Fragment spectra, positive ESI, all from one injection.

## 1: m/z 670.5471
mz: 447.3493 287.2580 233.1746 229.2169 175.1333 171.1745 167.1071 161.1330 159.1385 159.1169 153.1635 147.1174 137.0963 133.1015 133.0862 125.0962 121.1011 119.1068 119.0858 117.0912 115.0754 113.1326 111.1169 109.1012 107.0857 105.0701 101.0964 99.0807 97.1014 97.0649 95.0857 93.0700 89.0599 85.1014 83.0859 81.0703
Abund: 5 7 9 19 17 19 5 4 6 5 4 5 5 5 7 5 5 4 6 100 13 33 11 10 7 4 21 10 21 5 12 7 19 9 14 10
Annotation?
C35H76NO10+; most likely C35H72O10 as [M+NH4]+. No structure assigned. Class: Organooxygen compounds. Eluted at 703 s.
Fragment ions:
  m/z 81.0703 C6H9+
  m/z 83.0859 C6H11+
  m/z 85.1014 C6H13+
  m/z 93.0700 C7H9+
  m/z 95.0857 C7H11+
  m/z 97.0649 C6H9O+
  m/z 97.1014 C7H13+
  m/z 99.0807 C6H11O+
  m/z 101.0964 C6H13O+
  m/z 105.0701 C8H9+
  m/z 107.0857 C8H11+
  m/z 109.1012 C8H13+
  m/z 111.1169 C8H15+
  m/z 113.1326 C8H17+
  m/z 115.0754 C6H11O2+
  m/z 117.0912 C6H13O2+
  m/z 119.0858 C9H11+
  m/z 119.1068 C6H15O2+
  m/z 121.1011 C9H13+
  m/z 125.0962 C8H13O+
  m/z 137.0963 C9H13O+
  m/z 147.1174 C11H15+
  m/z 153.1635 C11H21+
  m/z 159.1169 C12H15+
  m/z 159.1385 C9H19O2+
  m/z 167.1071 C10H15O2+
  m/z 171.1745 C11H23O+
  m/z 175.1333 C9H19O3+
  m/z 229.2169 C14H29O2+
  m/z 233.1746 C12H25O4+
  m/z 287.2580 C17H35O3+
Structure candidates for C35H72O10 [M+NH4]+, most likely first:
  CCCCCCCCOCC(C)OCC(C)OCC(C)OCC(C)OCC(C)OCC(C)OCC(C)OCC(C)OCC(C)O (in silico): 0.14
  not listed: 0.86

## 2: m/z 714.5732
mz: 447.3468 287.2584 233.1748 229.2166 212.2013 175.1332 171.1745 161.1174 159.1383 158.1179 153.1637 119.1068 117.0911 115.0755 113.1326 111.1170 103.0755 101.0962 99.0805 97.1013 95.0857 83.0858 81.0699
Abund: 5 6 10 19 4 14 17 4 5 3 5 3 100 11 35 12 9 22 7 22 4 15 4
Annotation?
C37H80NO11+; most likely C37H76O11 as [M+NH4]+. No structure assigned. Class: Organooxygen compounds. Eluted at 706 s.
Fragment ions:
  m/z 83.0858 C6H11+
  m/z 97.1013 C7H13+
  m/z 99.0805 C6H11O+
  m/z 101.0962 C6H13O+
  m/z 103.0755 C5H11O2+
  m/z 111.1170 C8H15+
  m/z 113.1326 C8H17+
  m/z 115.0755 C6H11O2+
  m/z 117.0911 C6H13O2+
  m/z 153.1637 C11H21+
  m/z 159.1383 C9H19O2+
  m/z 171.1745 C11H23O+
  m/z 175.1332 C9H19O3+
  m/z 229.2166 C14H29O2+
  m/z 233.1748 C12H25O4+
  m/z 287.2584 C17H35O3+

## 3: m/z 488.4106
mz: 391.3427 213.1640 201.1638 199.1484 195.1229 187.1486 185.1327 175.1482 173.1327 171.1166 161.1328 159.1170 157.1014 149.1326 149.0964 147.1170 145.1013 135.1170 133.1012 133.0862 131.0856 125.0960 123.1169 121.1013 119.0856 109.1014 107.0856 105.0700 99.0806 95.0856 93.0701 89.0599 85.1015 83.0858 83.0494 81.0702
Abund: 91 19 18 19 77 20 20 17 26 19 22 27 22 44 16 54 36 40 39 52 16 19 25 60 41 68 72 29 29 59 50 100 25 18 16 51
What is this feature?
C31H54NO3+; most likely C31H50O3 as [M+NH4]+. No structure assigned. Eluted at 710 s.
Fragment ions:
  m/z 81.0702 C6H9+
  m/z 83.0494 C5H7O+
  m/z 83.0858 C6H11+
  m/z 85.1015 C6H13+
  m/z 93.0701 C7H9+
  m/z 95.0856 C7H11+
  m/z 99.0806 C6H11O+
  m/z 105.0700 C8H9+
  m/z 107.0856 C8H11+
  m/z 109.1014 C8H13+
  m/z 119.0856 C9H11+
  m/z 121.1013 C9H13+
  m/z 123.1169 C9H15+
  m/z 125.0960 C8H13O+
  m/z 131.0856 C10H11+
  m/z 135.1170 C10H15+
  m/z 145.1013 C11H13+
  m/z 147.1170 C11H15+
  m/z 149.0964 C10H13O+
  m/z 149.1326 C11H17+
  m/z 157.1014 C12H13+
  m/z 159.1170 C12H15+
  m/z 161.1328 C12H17+
  m/z 171.1166 C13H15+
  m/z 173.1327 C13H17+
  m/z 175.1482 C13H19+
  m/z 185.1327 C14H17+
  m/z 187.1486 C14H19+
  m/z 199.1484 C15H19+
  m/z 201.1638 C15H21+
  m/z 213.1640 C16H21+

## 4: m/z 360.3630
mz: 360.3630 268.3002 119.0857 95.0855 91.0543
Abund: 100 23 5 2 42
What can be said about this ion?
Cetalkonium, CCCCCCCCCCCCCCCC[N+](C)(C)Cc1ccccc1 or a close isomer (C25H46N, [M]+). Class: Benzene and substituted derivatives. Eluted at 710 s.
Fragment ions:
  m/z 91.0543 C7H7+
  m/z 119.0857 C9H11+
  m/z 268.3002 C18H38N+ (loss of C7H8)
  m/z 360.3630 C25H46N+ precursor
Structure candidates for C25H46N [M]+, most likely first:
  Cetalkonium, CCCCCCCCCCCCCCCC[N+](C)(C)Cc1ccccc1: 0.96
  not listed: 0.04

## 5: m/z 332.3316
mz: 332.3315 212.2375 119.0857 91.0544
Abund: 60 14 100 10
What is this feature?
The ion is C23H42N+. Class: Benzene and substituted derivatives. Eluted at 711 s.
Fragment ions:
  m/z 91.0544 C7H7+
  m/z 119.0857 C9H11+
  m/z 212.2375 C14H30N+ (loss of C9H12)
  m/z 332.3315 C23H42N+ precursor

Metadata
Source given for the study: environmental samples
MS platform: Q Exactive
Study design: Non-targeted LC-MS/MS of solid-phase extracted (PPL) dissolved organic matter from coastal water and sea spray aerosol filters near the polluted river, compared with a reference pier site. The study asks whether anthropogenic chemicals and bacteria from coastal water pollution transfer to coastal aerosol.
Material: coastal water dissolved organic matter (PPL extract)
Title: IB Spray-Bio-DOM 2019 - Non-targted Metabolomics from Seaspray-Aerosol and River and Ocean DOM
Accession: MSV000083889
